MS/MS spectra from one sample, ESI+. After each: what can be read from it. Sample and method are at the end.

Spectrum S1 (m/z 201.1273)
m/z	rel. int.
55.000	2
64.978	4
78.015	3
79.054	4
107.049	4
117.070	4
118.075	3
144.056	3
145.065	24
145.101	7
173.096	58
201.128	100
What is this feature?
Composition C14H17O+; not identified further. Observed at 5.1 min.
Peak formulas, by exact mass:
201.128 = precursor
173.096 = C12H13O+ (loss of C2H4)
145.101 = C11H13+ (loss of C3H4O)
145.065 = C10H9O+ (loss of C4H8)
117.070 = C9H9+ (loss of C5H8O)
107.049 = C7H7O+ (loss of C7H10)
79.054 = C6H7+ (loss of C8H10O)

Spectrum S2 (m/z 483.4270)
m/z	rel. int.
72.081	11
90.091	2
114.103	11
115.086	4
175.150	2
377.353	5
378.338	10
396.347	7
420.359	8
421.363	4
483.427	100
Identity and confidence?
Likely formula C27H54N4O3 ([M+H]+, ion C27H55N4O3+). Observed at 4.6 min.
Peak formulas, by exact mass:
483.427 = precursor
420.359 = C25H46N3O2+ (loss of C2H9NO)
378.338 = C24H44NO2+ (loss of C3H11N3O)
377.353 = C24H45N2O+ (loss of C3H10N2O2)
115.086 = C5H11N2O+
114.103 = C5H12N3+
90.091 = C4H12NO+
72.081 = C4H10N+
Candidates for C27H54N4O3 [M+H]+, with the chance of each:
N=C(N)NCCCCNC(=O)CCCCCCCCCCCCCCCCCCCCC(=O)O (in silico) (0.13)
CN(C)C(=N)NCCCCNC(=O)CCCCCCCCCCCCCCCCCCC(=O)O (in silico) (0.08)
not listed (0.79)

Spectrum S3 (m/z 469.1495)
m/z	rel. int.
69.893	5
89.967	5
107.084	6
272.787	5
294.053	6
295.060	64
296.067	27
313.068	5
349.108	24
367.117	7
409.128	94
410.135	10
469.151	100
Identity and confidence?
Likely formula C25H24O9 ([M+H]+, ion C25H25O9+). Observed at 5.5 min.
Peak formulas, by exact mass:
469.151 = precursor
409.128 = C23H21O7+ (loss of C2H4O2)
349.108 = C21H17O5+ (loss of C4H8O4)
295.060 = C17H11O5+ (loss of C8H14O4)
Candidates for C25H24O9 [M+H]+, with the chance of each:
CC(=O)OC(C1COc2cc(O)c3c(=O)cc(-c4cccc(O)c4)oc3c21)C(C)(C)OC(C)=O (in silico) (0.08)
COc1c(-c2ccc(O)cc2)oc2c3c(ccc2c1=O)OC(C)(C)C(OC(C)=O)C3OC(C)=O (0.06)
not listed (0.86)

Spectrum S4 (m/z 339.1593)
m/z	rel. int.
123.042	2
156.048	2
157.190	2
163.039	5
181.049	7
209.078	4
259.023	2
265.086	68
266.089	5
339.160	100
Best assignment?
Composition C21H23O4+; not identified further. Observed at 5.2 min.
Peak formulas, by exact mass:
339.160 = precursor
265.086 = C17H13O3+ (loss of C4H10O)
181.049 = C9H9O4+ (loss of C12H14)
163.039 = C9H7O3+ (loss of C12H16O)

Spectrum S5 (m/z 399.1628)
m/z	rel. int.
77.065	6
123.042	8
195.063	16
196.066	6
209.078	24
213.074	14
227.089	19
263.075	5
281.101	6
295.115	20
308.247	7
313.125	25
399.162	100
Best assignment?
Likely formula C17H28O9 ([M+Na]+, ion C17H28NaO9+). Observed at 4.1 min.
Peak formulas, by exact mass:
399.162 = precursor
313.125 = C13H22NaO7+ (loss of C4H6O2)
295.115 = C13H20NaO6+ (loss of C4H8O3)
281.101 = C12H18NaO6+ (loss of C5H10O3)
227.089 = C9H16NaO5+ (loss of C8H12O4)
213.074 = C8H14NaO5+ (loss of C9H14O4)
209.078 = C9H14NaO4+ (loss of C8H14O5)
195.063 = C8H12NaO4+
123.042 = C5H8NaO2+
Candidates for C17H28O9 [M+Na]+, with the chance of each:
COC(=O)CC(C)OC(=O)CC(C)OC(=O)CC(C)OC(=O)CC(C)O (in silico) (0.20)
not listed (0.80)

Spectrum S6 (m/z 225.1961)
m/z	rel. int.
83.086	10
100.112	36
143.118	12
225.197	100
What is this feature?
Dicyclohexylurea, O=C(NC1CCCCC1)NC1CCCCC1; C13H24N2O, [M+H]+. No standard was run. Observed at 4.8 min.
Peak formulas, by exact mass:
225.197 = precursor
143.118 = C7H15N2O+ (loss of C6H10)
100.112 = C6H14N+ (loss of C7H11NO)
83.086 = C6H11+ (loss of C7H14N2O)
Candidates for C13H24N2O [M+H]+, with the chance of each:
Dicyclohexylurea, O=C(NC1CCCCC1)NC1CCCCC1 (0.98)
not listed (0.02)

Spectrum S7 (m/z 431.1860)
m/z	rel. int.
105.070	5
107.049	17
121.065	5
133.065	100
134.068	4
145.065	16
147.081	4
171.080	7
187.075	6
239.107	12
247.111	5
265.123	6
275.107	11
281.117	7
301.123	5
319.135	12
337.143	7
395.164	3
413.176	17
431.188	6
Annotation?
Composition C27H27O5+; not identified further. Observed at 4.1 min.
Peak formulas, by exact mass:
431.188 = precursor
413.176 = C27H25O4+ (loss of H2O)
337.143 = C21H21O4+ (loss of C6H6O)
301.123 = C21H17O2+ (loss of C6H10O3)
281.117 = C18H17O3+ (loss of C9H10O2)
275.107 = C19H15O2+ (loss of C8H12O3)
265.123 = C18H17O2+ (loss of C9H10O3)
247.111 = C18H15O+ (loss of C9H12O4)
239.107 = C16H15O2+ (loss of C11H12O3)
187.075 = C12H11O2+
171.080 = C12H11O+
147.081 = C10H11O+
145.065 = C10H9O+
133.065 = C9H9O+
121.065 = C8H9O+
107.049 = C7H7O+
105.070 = C8H9+

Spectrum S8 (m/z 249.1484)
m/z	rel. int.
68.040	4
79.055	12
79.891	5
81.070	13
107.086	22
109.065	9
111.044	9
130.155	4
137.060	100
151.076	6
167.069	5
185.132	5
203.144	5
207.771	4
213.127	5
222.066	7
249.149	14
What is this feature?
Composition C15H21O3+; not identified further. Observed at 5.1 min.
Peak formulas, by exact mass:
249.149 = precursor
213.127 = C15H17O+ (loss of 2 H2O)
203.144 = C14H19O+ (loss of CH2O2)
185.132 = C14H17+ (loss of CH2O2 + H2O)
151.076 = C9H11O2+ (loss of C6H10O)
137.060 = C8H9O2+ (loss of C7H12O)
111.044 = C6H7O2+ (loss of C9H14O)
109.065 = C7H9O+ (loss of C8H12O2)
107.086 = C8H11+ (loss of C7H10O3)
81.070 = C6H9+ (loss of C9H12O3)
79.055 = C6H7+ (loss of C9H14O3)

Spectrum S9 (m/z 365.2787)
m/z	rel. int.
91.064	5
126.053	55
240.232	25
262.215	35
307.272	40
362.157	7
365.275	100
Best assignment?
Unassigned. Observed at 4.9 min.

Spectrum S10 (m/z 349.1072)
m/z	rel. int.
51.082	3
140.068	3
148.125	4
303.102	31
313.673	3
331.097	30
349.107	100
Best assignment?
Likely formula C21H16O5 ([M+H]+, ion C21H17O5+). Observed at 4.6 min.
Peak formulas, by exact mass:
349.107 = precursor
331.097 = C21H15O4+ (loss of H2O)
303.102 = C20H15O3+ (loss of CH2O2)
Candidates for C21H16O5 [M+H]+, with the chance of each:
Cc1cc2oc(=O)c(CC(=O)O)c(C)c2c2occ(-c3ccccc3)c12 (0.22)
Cc1c(CC(=O)O)c(=O)oc2c(C)c3occ(-c4ccccc4)c3cc12 (0.12)
not listed (0.66)

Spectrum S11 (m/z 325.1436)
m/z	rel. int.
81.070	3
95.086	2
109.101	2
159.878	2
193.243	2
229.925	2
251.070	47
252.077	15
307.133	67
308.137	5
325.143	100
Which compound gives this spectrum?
Composition C20H21O4+; not identified further. Observed at 4.6 min.
Peak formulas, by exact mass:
325.143 = precursor
307.133 = C20H19O3+ (loss of H2O)
251.070 = C16H11O3+ (loss of C4H10O)
81.070 = C6H9+

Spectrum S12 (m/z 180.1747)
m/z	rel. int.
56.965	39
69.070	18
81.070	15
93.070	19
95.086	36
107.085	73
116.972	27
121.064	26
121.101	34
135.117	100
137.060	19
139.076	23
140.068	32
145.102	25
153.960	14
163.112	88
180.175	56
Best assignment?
Composition C12H22N+; not identified further. May be an in-source fragment. Observed at 4.3 min.
Peak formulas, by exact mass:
180.175 = precursor
135.117 = C10H15+ (loss of C2H7N)
121.101 = C9H13+ (loss of C3H9N)
107.085 = C8H11+ (loss of C4H11N)
95.086 = C7H11+ (loss of C5H11N)
93.070 = C7H9+ (loss of C5H13N)
81.070 = C6H9+ (loss of C6H13N)
69.070 = C5H9+ (loss of C7H13N)

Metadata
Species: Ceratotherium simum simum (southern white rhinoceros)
Acquired on: Q Exactive
Method: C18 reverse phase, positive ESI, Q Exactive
Health: healthy
Material: feces
Extract: methanol-water (1:1)
Sex: female
Project: SD Zoo - Rhino fecal samples 2019
